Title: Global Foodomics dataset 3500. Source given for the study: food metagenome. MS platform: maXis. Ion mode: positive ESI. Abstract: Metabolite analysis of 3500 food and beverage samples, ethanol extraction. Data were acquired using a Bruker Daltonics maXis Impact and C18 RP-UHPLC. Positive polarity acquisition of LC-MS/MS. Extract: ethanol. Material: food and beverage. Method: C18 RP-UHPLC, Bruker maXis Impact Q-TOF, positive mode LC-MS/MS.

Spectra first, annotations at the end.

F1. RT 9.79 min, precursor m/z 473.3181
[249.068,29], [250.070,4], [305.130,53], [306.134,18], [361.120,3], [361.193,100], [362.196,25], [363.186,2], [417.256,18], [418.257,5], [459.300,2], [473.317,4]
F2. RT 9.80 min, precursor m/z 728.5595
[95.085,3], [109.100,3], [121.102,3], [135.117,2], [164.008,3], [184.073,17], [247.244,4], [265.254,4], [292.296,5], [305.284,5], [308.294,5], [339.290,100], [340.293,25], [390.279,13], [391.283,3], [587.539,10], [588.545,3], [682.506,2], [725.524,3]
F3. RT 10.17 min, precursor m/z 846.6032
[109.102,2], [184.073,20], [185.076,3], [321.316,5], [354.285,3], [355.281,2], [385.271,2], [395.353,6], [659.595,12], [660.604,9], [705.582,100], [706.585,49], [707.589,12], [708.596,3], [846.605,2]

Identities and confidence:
F1 (473.3181): C29H46O3P+; most likely C29H45O3P as [M+H]+. No structure assigned. Class: Benzene and substituted derivatives.
Chance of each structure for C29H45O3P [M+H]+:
CC(C)(C)c1ccc(OP(C)(=O)Oc2ccc(C(C)(C)C)cc2C(C)(C)C)c(C(C)(C)C)c1 (0.25)
bis(2,4-ditert-butylphenyl) methyl phosphite, COP(Oc1ccc(C(C)(C)C)cc1C(C)(C)C)Oc1ccc(C(C)(C)C)cc1C(C)(C)C (0.14)
Cc1cc(C(C)(C)C)c(OP(O)Oc2ccc(C(C)(C)C)cc2C(C)(C)C)c(C(C)(C)C)c1 (0.11)
not listed (0.50)
F2 (728.5595): Ion formula C41H79NO7P+; adduct and structure open. Class: Glycerophospholipids.
F3 (846.6032): Ion formula C49H85NO8P+; adduct and structure open. Class: Glycerophospholipids.
